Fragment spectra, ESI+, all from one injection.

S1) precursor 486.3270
Mz=87.0446; rel_int=58; id=C4H7O2+
Mz=89.0602; rel_int=31
Mz=101.0600; rel_int=24
Mz=103.0757; rel_int=30
Mz=117.0548; rel_int=333; id=C5H9O3+
Mz=117.0911; rel_int=55; id=C6H13O2+
Mz=131.0703; rel_int=1000; id=C6H11O3+
Mz=145.0859; rel_int=179; id=C7H13O3+
Mz=161.0809; rel_int=38
Mz=175.0965; rel_int=86; id=C8H15O4+
Interpretation: C22H48NO10+; most likely C22H44O10 as [M+NH4]+. No structure assigned. Likely class: Carboxylic acids and derivatives. (p = 0.96). Observed at 420 s.
Chance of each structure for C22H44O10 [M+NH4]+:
- COCCOCCOCCOCCOCCOCCOCCOCCC(=O)OC(C)(C)C, p=16%
- CCCCOCCOCCOCCOCCOCCOCCOCCOCCC(=O)OC, p=11%
- CCOC(=O)CCOCCOCCOCCOCCOCCOCCOCCOC(C)C, p=5%
- none of these, p=68%

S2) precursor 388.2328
Mz=81.0704; rel_int=190; id=C6H9+
Mz=93.0703; rel_int=269; id=C7H9+
Mz=105.0702; rel_int=1000; id=C8H9+
Mz=117.0548; rel_int=250; id=C5H9O3+
Mz=133.1012; rel_int=850; id=C10H13+
Mz=143.0854; rel_int=235; id=C11H11+
Mz=151.1116; rel_int=227; id=C10H15O+
Mz=161.0960; rel_int=665; id=C11H13O+
Mz=179.1065; rel_int=609; id=C11H15O2+
Mz=219.1378; rel_int=611
Interpretation: C19H34NO7+; most likely C19H30O7 as [M+NH4]+. No structure assigned. (p = 0.96). Observed at 462 s.

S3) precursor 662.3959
Mz=87.0446; rel_int=74; id=C4H7O2+
Mz=89.0602; rel_int=105; id=C4H9O2+
Mz=117.0549; rel_int=798; id=C5H9O3+
Mz=131.0704; rel_int=1000; id=C6H11O3+
Mz=133.0859; rel_int=56; id=C6H13O3+
Mz=145.0859; rel_int=71; id=C7H13O3+
Mz=161.0810; rel_int=64; id=C7H13O4+
Mz=175.0966; rel_int=82; id=C8H15O4+
Interpretation: C29H60NO15+; most likely C29H56O15 as [M+NH4]+. No structure assigned. Likely class: Carboxylic acids and derivatives. (p = 0.99). Observed at 435 s.
Chance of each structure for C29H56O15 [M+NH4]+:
- CCOC(=O)CCOCCOCCOCCOCCOCCOCCOCCOCCOCCOCCOCCC(=O)OC, p=8%
- COC(=O)COCCOCCOCCOCCOCCOCCOCCOCCOCCOCCOCC(=O)OC(C)(C)C, p=7%
- none of these, p=85%

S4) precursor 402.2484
Mz=81.0704; rel_int=161; id=C6H9+
Mz=91.0547; rel_int=201; id=C7H7+
Mz=93.0703; rel_int=296; id=C7H9+
Mz=105.0702; rel_int=762; id=C8H9+
Mz=131.0703; rel_int=556; id=C6H11O3+
Mz=133.1011; rel_int=1000; id=C10H13+
Mz=143.0854; rel_int=147; id=C11H11+
Mz=161.0959; rel_int=681; id=C11H13O+
Mz=179.1065; rel_int=486; id=C11H15O2+
Mz=219.1378; rel_int=749; id=C14H19O2+
Interpretation: C20H36NO7+; most likely C20H32O7 as [M+NH4]+. No structure assigned. (p = 0.97). Observed at 542 s.

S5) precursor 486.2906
Mz=87.0446; rel_int=61; id=C4H7O2+
Mz=89.0602; rel_int=43; id=C4H9O2+
Mz=103.0757; rel_int=56; id=C5H11O2+
Mz=117.0549; rel_int=829; id=C5H9O3+
Mz=117.0912; rel_int=72; id=C6H13O2+
Mz=131.0704; rel_int=1000; id=C6H11O3+
Mz=145.0860; rel_int=259; id=C7H13O3+
Mz=161.0809; rel_int=96; id=C7H13O4+
Mz=175.0966; rel_int=78; id=C8H15O4+
Mz=486.2942; rel_int=36; id=precursor
Interpretation: C21H44NO11+; most likely C21H40O11 as [M+NH4]+. No structure assigned. Likely class: Carboxylic acids and derivatives. (p = 0.97). Observed at 426 s.
Chance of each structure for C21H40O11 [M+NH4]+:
- CCOC(=O)CCOCCOCCOCCOCCOCCOCCOCCC(=O)OC, p=5%
- COC(=O)COCCOCCOCCOCCOCCOCCOCC(=O)OC(C)(C)C, p=5%
- none of these, p=90%

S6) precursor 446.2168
Mz=86.0606; rel_int=118; id=C4H8NO+
Mz=102.0554; rel_int=231; id=C4H8NO2+
Mz=121.0650; rel_int=57; id=C8H9O+
Mz=128.0707; rel_int=114; id=C6H10NO2+
Mz=146.0812; rel_int=268; id=C6H12NO3+
Mz=147.0804; rel_int=106; id=C10H11O+
Mz=165.0910; rel_int=57; id=C10H13O2+
Mz=173.0961; rel_int=341; id=C12H13O+
Mz=207.1016; rel_int=826; id=C12H15O3+
Mz=446.2171; rel_int=1000; id=precursor
Interpretation: The ion is C24H32NO7+. Likely class: Benzene and substituted derivatives. (p = 0.99). Observed at 460 s.

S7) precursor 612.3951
Mz=117.0548; rel_int=224; id=C5H9O3+
Mz=146.0811; rel_int=72; id=C6H12NO3+
Mz=160.0967; rel_int=812; id=C7H14NO3+
Mz=172.0968; rel_int=36; id=C8H14NO3+
Mz=186.1124; rel_int=67; id=C9H16NO3+
Mz=202.1074; rel_int=33; id=C9H16NO4+
Mz=204.1229; rel_int=55; id=C9H18NO4+
Mz=220.1179; rel_int=37; id=C9H18NO5+
Mz=594.3842; rel_int=97; id=C29H56NO11+ loss of H2O
Mz=612.3954; rel_int=1000; id=precursor
Interpretation: Formula C29H57NO12 ([M+H]+), rings plus double bonds: 2. No structure assigned. Observed at 437 s.

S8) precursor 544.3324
Mz=87.0446; rel_int=61; id=C4H7O2+
Mz=89.0602; rel_int=28
Mz=101.0601; rel_int=29
Mz=103.0757; rel_int=36
Mz=117.0548; rel_int=273; id=C5H9O3+
Mz=117.0912; rel_int=66; id=C6H13O2+
Mz=131.0704; rel_int=1000; id=C6H11O3+
Mz=145.0859; rel_int=230; id=C7H13O3+
Mz=161.0809; rel_int=35
Mz=175.0966; rel_int=76; id=C8H15O4+
Interpretation: C24H50NO12+; most likely C24H46O12 as [M+NH4]+. No structure assigned. (p = 0.99). Observed at 464 s.

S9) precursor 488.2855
Mz=117.0549; rel_int=1000; id=C5H9O3+
Mz=121.0650; rel_int=71; id=C8H9O+
Mz=129.0911; rel_int=71; id=C7H13O2+
Mz=147.0441; rel_int=302; id=C9H7O2+
Mz=231.1378; rel_int=272; id=C15H19O2+
Mz=275.1642; rel_int=157
Mz=307.1906; rel_int=91; id=C18H27O4+
Mz=319.1903; rel_int=67
Mz=393.2276; rel_int=99; id=C22H33O6+ loss of C2H9NO3
Mz=453.2479; rel_int=292; id=C24H37O8+ loss of H2O + NH3
Interpretation: C24H42NO9+; most likely C24H38O9 as [M+NH4]+. No structure assigned. (p = 0.90). Observed at 517 s.

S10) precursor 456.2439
Mz=79.0548; rel_int=54; id=C6H7+
Mz=81.0704; rel_int=271; id=C6H9+
Mz=85.0653; rel_int=51; id=C5H9O+
Mz=113.0963; rel_int=267; id=C7H13O+
Mz=117.0548; rel_int=1000; id=C5H9O3+
Mz=131.0703; rel_int=66; id=C6H11O3+
Mz=143.0703; rel_int=26
Mz=157.0859; rel_int=33
Mz=161.0807; rel_int=148; id=C7H13O4+
Mz=171.1014; rel_int=595; id=C9H15O3+
Interpretation: C19H38NO11+; most likely C19H34O11 as [M+NH4]+. No structure assigned. (p = 0.88). Observed at 484 s.

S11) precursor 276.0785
Mz=167.0729; rel_int=122; id=C12H9N+•
Mz=202.0417; rel_int=323; id=C12H9ClN+ loss of C3H6O2
Mz=216.0574; rel_int=74; id=C13H11ClN+ loss of C2H4O2
Mz=244.0522; rel_int=1000; id=C14H11ClNO+ loss of CH4O
Mz=276.0785; rel_int=284; id=precursor
Interpretation: C15H15ClNO2+; most likely C15H14ClNO2 as [M+H]+. No structure assigned. (p = 0.99). Observed at 476 s.
Chance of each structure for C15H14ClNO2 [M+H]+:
- methyl 3-(4-chlorophenyl)-3-pyridin-2-ylpropanoate, COC(=O)CC(c1ccc(Cl)cc1)c1ccccn1 (in silico), p=20%
- none of these, p=80%

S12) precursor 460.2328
Mz=88.0762; rel_int=129; id=C4H10NO+
Mz=116.0709; rel_int=353; id=C5H10NO2+
Mz=117.0549; rel_int=73; id=C5H9O3+
Mz=142.0863; rel_int=206; id=C7H12NO2+
Mz=160.0968; rel_int=244; id=C7H14NO3+
Mz=173.0961; rel_int=223; id=C12H13O+
Mz=178.1226; rel_int=114; id=C11H16NO+
Mz=196.1331; rel_int=103; id=C11H18NO2+
Mz=207.1015; rel_int=403; id=C12H15O3+
Mz=460.2327; rel_int=1000; id=precursor
Interpretation: Tentative composition C25H34NO7+. (p = 0.75). Observed at 472 s.

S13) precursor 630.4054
Mz=87.0446; rel_int=102; id=C4H7O2+
Mz=101.0601; rel_int=35
Mz=103.0394; rel_int=41; id=C4H7O3+
Mz=115.0756; rel_int=40; id=C6H11O2+
Mz=117.0549; rel_int=144; id=C5H9O3+
Mz=117.0912; rel_int=73; id=C6H13O2+
Mz=131.0704; rel_int=372; id=C6H11O3+
Mz=145.0859; rel_int=1000; id=C7H13O3+
Mz=161.0809; rel_int=60; id=C7H13O4+
Mz=175.1328; rel_int=31
Interpretation: C29H60NO13+; most likely C29H56O13 as [M+NH4]+. No structure assigned. (p = 0.92). Observed at 568 s.

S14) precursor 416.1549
Mz=117.0548; rel_int=1000; id=C5H9O3+
Mz=135.0805; rel_int=27
Mz=161.0809; rel_int=163; id=C7H13O4+
Mz=163.0389; rel_int=357; id=C9H7O3+
Mz=221.0444; rel_int=702; id=C11H9O5+
Mz=265.0705; rel_int=240; id=C13H13O6+
Mz=398.1964; rel_int=32
Interpretation: C18H26NO10+; most likely C18H22O10 as [M+NH4]+. No structure assigned. (p = 0.96). Observed at 455 s.

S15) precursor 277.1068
Mz=157.0496; rel_int=1000; id=C7H9O4+
Mz=157.1011; rel_int=473; id=C12H13+
Mz=159.1168; rel_int=377; id=C12H15+
Mz=175.1115; rel_int=346; id=C12H15O+
Mz=203.1065; rel_int=960; id=C13H15O2+ loss of C2H2O3
Mz=217.1218; rel_int=502
Mz=231.1019; rel_int=390; id=C14H15O3+ loss of CH2O2
Mz=231.1383; rel_int=335
Mz=259.0966; rel_int=471; id=C15H15O4+ loss of H2O
Mz=259.1332; rel_int=331
Interpretation: The ion is C15H17O5+. (p = 1.00). Observed at 410 s.

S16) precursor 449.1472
Mz=86.0606; rel_int=1000; id=C4H8NO+
Mz=119.0857; rel_int=20
Mz=258.0316; rel_int=83; id=C14H9ClNO2+
Mz=286.0263; rel_int=708; id=C15H9ClNO3+
Mz=318.0526; rel_int=226; id=C16H13ClNO4+
Mz=346.0838; rel_int=126; id=C18H17ClNO4+
Mz=364.0944; rel_int=153; id=C18H19ClNO5+ loss of C4H7NO
Mz=449.1456; rel_int=161; id=precursor
Interpretation: C22H26ClN2O6+; most likely C22H25ClN2O6 as [M+H]+. No structure assigned. (p = 0.96). Observed at 487 s.
Chance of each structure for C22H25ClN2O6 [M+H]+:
- CCOC(=O)c1c(COCCNC(C)=O)nc(C)c(C(=O)OC)c1-c1ccccc1Cl (in silico), p=20%
- none of these, p=80%

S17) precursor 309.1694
Mz=171.1168; rel_int=562; id=C13H15+
Mz=189.1273; rel_int=452; id=C13H17O+
Mz=213.1274; rel_int=421; id=C15H17O+ loss of C2H8O4
Mz=217.1223; rel_int=656; id=C14H17O2+ loss of C3H8O3
Mz=231.1378; rel_int=1000; id=C15H19O2+ loss of C2H6O3
Mz=249.1495; rel_int=409
Mz=259.1331; rel_int=665; id=C16H19O3+ loss of CH6O2
Mz=277.1437; rel_int=643; id=C16H21O4+ loss of CH4O
Mz=291.1594; rel_int=500; id=C17H23O4+ loss of H2O
Mz=309.1727; rel_int=531; id=precursor
Interpretation: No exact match. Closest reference: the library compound, COC(=O)C1=CC(O)C23OOC1CC2(C)CCC3C(C)C ([M+H]+ 297.1697), shifted by +12.0000 (+C). So [M+H]+ of C17H24O5. Treat the relationship as a lead only. Observed at 452 s.

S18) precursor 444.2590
Mz=93.0704; rel_int=73; id=C7H9+
Mz=117.0548; rel_int=1000; id=C5H9O3+
Mz=135.1168; rel_int=86; id=C10H15+
Mz=145.1012; rel_int=196; id=C11H13+
Mz=147.0804; rel_int=74; id=C10H11O+
Mz=161.0809; rel_int=81; id=C7H13O4+
Mz=163.1117; rel_int=282; id=C11H15O+
Mz=191.1066; rel_int=83; id=C12H15O2+
Mz=363.1347; rel_int=71
Mz=409.2212; rel_int=293; id=C22H33O7+ loss of H2O + NH3
Interpretation: C22H38NO8+; most likely C22H34O8 as [M+NH4]+. No structure assigned. (p = 0.94). Observed at 561 s.

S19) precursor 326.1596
Mz=83.0133; rel_int=160; id=C4H3O2+
Mz=157.1012; rel_int=198; id=C12H13+
Mz=159.1168; rel_int=278; id=C12H15+
Mz=175.1117; rel_int=137; id=C12H15O+
Mz=185.0960; rel_int=92; id=C13H13O+
Mz=203.1066; rel_int=935; id=C13H15O2+
Mz=213.0909; rel_int=155; id=C14H13O2+
Mz=231.1015; rel_int=511; id=C14H15O3+ loss of C2H9NO3
Mz=259.0964; rel_int=880; id=C15H15O4+ loss of CH9NO2
Mz=277.1070; rel_int=1000; id=C15H17O5+ loss of CH7NO
Interpretation: C16H24NO6+; most likely C16H20O6 as [M+NH4]+. No structure assigned. (p = 0.99). Observed at 407 s.
Chance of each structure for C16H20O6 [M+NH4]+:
- COC1OC(=O)CC2C3CCCC4(C)C(=O)OC(C34)C3OC123, p=23%
- COC1OC(=O)C=C2C3CCCC4(C)C(=O)OC(C(O)C21)C34, p=3%
- none of these, p=74%

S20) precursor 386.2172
Mz=103.0393; rel_int=258; id=C4H7O3+
Mz=117.0549; rel_int=514; id=C5H9O3+
Mz=121.0286; rel_int=190; id=C7H5O2+
Mz=165.0547; rel_int=380; id=C9H9O3+
Mz=209.0807; rel_int=215; id=C11H13O4+
Mz=273.1492; rel_int=179; id=C17H21O3+
Mz=291.1596; rel_int=414; id=C17H23O4+ loss of C2H9NO3
Mz=319.1543; rel_int=265; id=C18H23O5+ loss of CH9NO2
Mz=337.1641; rel_int=239; id=C18H25O6+ loss of CH7NO
Mz=351.1806; rel_int=1000; id=C19H27O6+ loss of H2O + NH3
Interpretation: C19H32NO7+; most likely C19H28O7 as [M+NH4]+. No structure assigned. (p = 0.97). Observed at 495 s.

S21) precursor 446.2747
Mz=81.0705; rel_int=159; id=C6H9+
Mz=93.0704; rel_int=280; id=C7H9+
Mz=105.0702; rel_int=675; id=C8H9+
Mz=117.0548; rel_int=250; id=C5H9O3+
Mz=133.1012; rel_int=1000; id=C10H13+
Mz=161.0960; rel_int=697; id=C11H13O+
Mz=179.1066; rel_int=684; id=C11H15O2+
Mz=219.1378; rel_int=721; id=C14H19O2+
Mz=237.1483; rel_int=247; id=C14H21O3+
Mz=251.1486; rel_int=180; id=C11H23O6+
Interpretation: The ion is C22H40NO8+. (p = 0.92). Observed at 505 s.

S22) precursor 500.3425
Mz=87.0446; rel_int=107; id=C4H7O2+
Mz=101.0601; rel_int=143; id=C5H9O2+
Mz=103.0393; rel_int=155; id=C4H7O3+
Mz=115.0757; rel_int=145; id=C6H11O2+
Mz=117.0549; rel_int=1000; id=C5H9O3+
Mz=117.0912; rel_int=296; id=C6H13O2+
Mz=129.0911; rel_int=76; id=C7H13O2+
Mz=131.0704; rel_int=708; id=C6H11O3+
Mz=145.0860; rel_int=789; id=C7H13O3+
Mz=175.1329; rel_int=113; id=C9H19O3+
Interpretation: C23H50NO10+; most likely C23H46O10 as [M+NH4]+. No structure assigned. (p = 0.95). Observed at 440 s.

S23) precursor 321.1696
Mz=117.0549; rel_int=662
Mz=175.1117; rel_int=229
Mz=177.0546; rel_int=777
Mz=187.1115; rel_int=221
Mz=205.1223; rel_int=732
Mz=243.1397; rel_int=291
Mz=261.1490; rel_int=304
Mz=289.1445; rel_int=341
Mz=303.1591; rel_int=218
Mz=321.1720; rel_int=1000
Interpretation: Unassigned. Observed at 510 s.

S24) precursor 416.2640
Mz=91.0547; rel_int=202; id=C7H7+
Mz=93.0703; rel_int=292; id=C7H9+
Mz=105.0702; rel_int=769; id=C8H9+
Mz=117.0549; rel_int=186; id=C5H9O3+
Mz=133.1012; rel_int=1000; id=C10H13+
Mz=145.0859; rel_int=438; id=C7H13O3+
Mz=161.0960; rel_int=650; id=C11H13O+
Mz=179.1066; rel_int=453; id=C11H15O2+
Mz=219.1378; rel_int=660; id=C14H19O2+
Mz=237.1483; rel_int=182; id=C14H21O3+
Interpretation: C21H38NO7+; most likely C21H34O7 as [M+NH4]+. No structure assigned. (p = 0.99). Observed at 567 s.

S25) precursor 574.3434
Mz=87.0446; rel_int=75; id=C4H7O2+
Mz=89.0602; rel_int=93; id=C4H9O2+
Mz=117.0549; rel_int=982; id=C5H9O3+
Mz=117.0912; rel_int=54; id=C6H13O2+
Mz=131.0704; rel_int=1000; id=C6H11O3+
Mz=133.0860; rel_int=73; id=C6H13O3+
Mz=145.0859; rel_int=169; id=C7H13O3+
Mz=161.0809; rel_int=79; id=C7H13O4+
Mz=175.0966; rel_int=82; id=C8H15O4+
Mz=574.3355; rel_int=38
Interpretation: C25H52NO13+; most likely C25H48O13 as [M+NH4]+. No structure assigned. (p = 0.96). Observed at 432 s.
Chance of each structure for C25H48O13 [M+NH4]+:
- C=COCCOCCOCCOCCOCCOCCOCCOCCOCCOCCOCCC(=O)O, p=14%
- none of these, p=86%

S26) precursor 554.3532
Mz=87.0446; rel_int=46; id=C4H7O2+
Mz=117.0549; rel_int=225; id=C5H9O3+
Mz=146.0812; rel_int=71; id=C6H12NO3+
Mz=160.0969; rel_int=605; id=C7H14NO3+
Mz=174.1126; rel_int=136; id=C8H16NO3+
Mz=186.1126; rel_int=53; id=C9H16NO3+
Mz=204.1229; rel_int=42; id=C9H18NO4+
Mz=522.2900; rel_int=72
Mz=536.3427; rel_int=76; id=C26H50NO10+ loss of H2O
Mz=554.3547; rel_int=1000; id=precursor
Interpretation: The ion is C26H52NO11+. (p = 0.90). Observed at 408 s.

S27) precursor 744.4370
Mz=86.0606; rel_int=38
Mz=87.0446; rel_int=81; id=C4H7O2+
Mz=117.0548; rel_int=263; id=C5H9O3+
Mz=145.0859; rel_int=55; id=C7H13O3+
Mz=146.0811; rel_int=62; id=C6H12NO3+
Mz=160.0967; rel_int=1000; id=C7H14NO3+
Mz=186.1125; rel_int=62; id=C9H16NO3+
Mz=204.1229; rel_int=78; id=C9H18NO4+
Mz=466.2645; rel_int=41; id=C21H40NO10+
Mz=744.4371; rel_int=646; id=precursor
Interpretation: Level 4: C34H66NO16+. Observed at 470 s.

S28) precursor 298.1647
Mz=107.0495; rel_int=671; id=C7H7O+
Mz=117.0548; rel_int=157; id=C5H9O3+
Mz=167.0702; rel_int=342; id=C9H11O3+
Mz=193.0495; rel_int=358
Mz=203.1067; rel_int=130; id=C13H15O2+ loss of C2H9NO3
Mz=221.1171; rel_int=1000; id=C13H17O3+ loss of C2H7NO2
Mz=263.1277; rel_int=293; id=C15H19O4+ loss of H2O + NH3
Mz=263.1638; rel_int=188
Mz=281.1743; rel_int=179
Mz=298.1645; rel_int=110; id=precursor
Interpretation: C15H24NO5+; most likely C15H20O5 as [M+NH4]+. No structure assigned. (p = 0.98). Observed at 488 s.

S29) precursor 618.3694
Mz=87.0446; rel_int=85; id=C4H7O2+
Mz=89.0603; rel_int=103; id=C4H9O2+
Mz=117.0549; rel_int=1000; id=C5H9O3+
Mz=117.0913; rel_int=27
Mz=131.0704; rel_int=923; id=C6H11O3+
Mz=133.0860; rel_int=57; id=C6H13O3+
Mz=145.0859; rel_int=187; id=C7H13O3+
Mz=161.0809; rel_int=73; id=C7H13O4+
Mz=175.0965; rel_int=70; id=C8H15O4+
Mz=618.3615; rel_int=40
Interpretation: C27H56NO14+; most likely C27H52O14 as [M+NH4]+. No structure assigned. Likely class: Carboxylic acids and derivatives. (p = 0.99). Observed at 437 s.
Chance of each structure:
- COC(=O)COCCOCCOCCOCCOCCOCCOCCOCCOCCOCC(=O)OC(C)(C)C as [M+NH4]+, p=8%
- CCOC(=O)CCOCCOCCOCCOCCOCCOCCOCCOCCOCCOCCC(=O)OC as [M+NH4]+, p=8%
- NCCOCCOCCOCCOCCOCCOCCOCCOCCOCCOCCOCCOCCC(=O)O as [M+H]+, p=4%
- none of these, p=80%

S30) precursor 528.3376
Mz=103.0757; rel_int=131; id=C5H11O2+
Mz=115.0756; rel_int=22
Mz=117.0549; rel_int=21
Mz=117.0912; rel_int=69; id=C6H13O2+
Mz=131.0704; rel_int=1000; id=C6H11O3+
Mz=175.1331; rel_int=27
Mz=189.1122; rel_int=43; id=C9H17O4+
Mz=229.1434; rel_int=155; id=C12H21O4+
Interpretation: C24H50NO11+; most likely C24H46O11 as [M+NH4]+. No structure assigned. (p = 0.97). Observed at 468 s.

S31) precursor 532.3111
Mz=117.0549; rel_int=1000; id=C5H9O3+
Mz=121.0651; rel_int=90; id=C8H9O+
Mz=147.0441; rel_int=318; id=C9H7O2+
Mz=161.0810; rel_int=80; id=C7H13O4+
Mz=193.0860; rel_int=76; id=C11H13O3+
Mz=231.1379; rel_int=312; id=C15H19O2+
Mz=275.1640; rel_int=180; id=C17H23O3+
Mz=319.1909; rel_int=70
Mz=363.2171; rel_int=88
Mz=497.2752; rel_int=215; id=C26H41O9+ loss of H2O + NH3
Interpretation: C26H46NO10+; most likely C26H42O10 as [M+NH4]+. No structure assigned. (p = 0.94). Observed at 519 s.

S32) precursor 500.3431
Mz=87.0446; rel_int=61; id=C4H7O2+
Mz=99.0809; rel_int=35
Mz=115.0757; rel_int=100; id=C6H11O2+
Mz=117.0549; rel_int=508; id=C5H9O3+
Mz=117.0912; rel_int=507; id=C6H13O2+
Mz=131.0704; rel_int=1000; id=C6H11O3+
Mz=145.0859; rel_int=305; id=C7H13O3+
Mz=175.0969; rel_int=55; id=C8H15O4+
Mz=175.1328; rel_int=222; id=C9H19O3+
Mz=233.1746; rel_int=91; id=C12H25O4+
Interpretation: C23H50NO10+; most likely C23H46O10 as [M+NH4]+. No structure assigned. (p = 0.94). Observed at 466 s.

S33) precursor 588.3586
Mz=87.0446; rel_int=68; id=C4H7O2+
Mz=89.0602; rel_int=35
Mz=117.0548; rel_int=113; id=C5H9O3+
Mz=131.0704; rel_int=1000; id=C6H11O3+
Mz=145.0859; rel_int=116; id=C7H13O3+
Mz=175.0965; rel_int=75; id=C8H15O4+
Interpretation: C26H54NO13+; most likely C26H50O13 as [M+NH4]+. No structure assigned. Likely class: Carboxylic acids and derivatives. (p = 0.99). Observed at 461 s.
Chance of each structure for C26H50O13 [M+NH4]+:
- CCOC(=O)CCOCCOCCOCCOCCOCCOCCOCCOCCOCCC(=O)OCC, p=13%
- COC(=O)CCOCCOCCOCCOCCOCCOCCOCCOCCOCC(=O)OC(C)(C)C, p=9%
- none of these, p=78%

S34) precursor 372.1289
Mz=103.0393; rel_int=84; id=C4H7O3+
Mz=117.0548; rel_int=813; id=C5H9O3+
Mz=163.0388; rel_int=421; id=C9H7O3+
Mz=165.0890; rel_int=56
Mz=221.0443; rel_int=1000; id=C11H9O5+
Mz=277.1432; rel_int=99
Mz=305.1365; rel_int=64
Mz=323.1458; rel_int=88
Mz=337.1635; rel_int=147
Mz=337.2009; rel_int=77
Interpretation: C16H22NO9+; most likely C16H18O9 as [M+NH4]+. No structure assigned. (p = 0.96). Observed at 454 s.

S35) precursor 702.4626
Mz=103.0757; rel_int=125; id=C5H11O2+
Mz=115.0756; rel_int=37
Mz=117.0913; rel_int=101; id=C6H13O2+
Mz=131.0704; rel_int=1000; id=C6H11O3+
Mz=175.1329; rel_int=44; id=C9H19O3+
Mz=189.1120; rel_int=44; id=C9H17O4+
Interpretation: C33H68NO14+; most likely C33H64O14 as [M+NH4]+. No structure assigned. Likely class: Carboxylic acids and derivatives. (p = 0.90). Observed at 567 s.

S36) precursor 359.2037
Mz=177.0882; rel_int=1000; id=C7H9N6+
Mz=207.0987; rel_int=295
Mz=253.1405; rel_int=26
Mz=283.1511; rel_int=26
Mz=359.2035; rel_int=244; id=precursor
Interpretation: The ion is C14H27N6O5+. Likely class: Organonitrogen compounds. (p = 0.97). Observed at 413 s.
Chance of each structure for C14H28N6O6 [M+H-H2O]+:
- COCN(CO)c1nc(N(COC)COC)nc(N(COC)COC)n1, p=30%
- none of these, p=70%

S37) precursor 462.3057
Mz=93.0704; rel_int=22
Mz=121.0650; rel_int=1000; id=C8H9O+
Mz=163.1117; rel_int=421; id=C11H15O+
Mz=181.1222; rel_int=951; id=C11H17O2+
Interpretation: Tentative composition C23H44NO8+. This ion alone may not settle the call. (p = 0.75). Observed at 463 s.

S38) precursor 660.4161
Mz=87.0446; rel_int=84; id=C4H7O2+
Mz=89.0602; rel_int=30
Mz=103.0758; rel_int=31
Mz=117.0549; rel_int=157; id=C5H9O3+
Mz=117.0913; rel_int=58; id=C6H13O2+
Mz=131.0704; rel_int=1000; id=C6H11O3+
Mz=145.0859; rel_int=338; id=C7H13O3+
Mz=175.0967; rel_int=52; id=C8H15O4+
Mz=189.1123; rel_int=31
Mz=660.4199; rel_int=26; id=precursor
Interpretation: C30H62NO14+; most likely C30H58O14 as [M+NH4]+. No structure assigned. (p = 0.96). Observed at 540 s.

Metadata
Source given for the study: environmental samples
Mass spectrometer: Q Exactive
Preparation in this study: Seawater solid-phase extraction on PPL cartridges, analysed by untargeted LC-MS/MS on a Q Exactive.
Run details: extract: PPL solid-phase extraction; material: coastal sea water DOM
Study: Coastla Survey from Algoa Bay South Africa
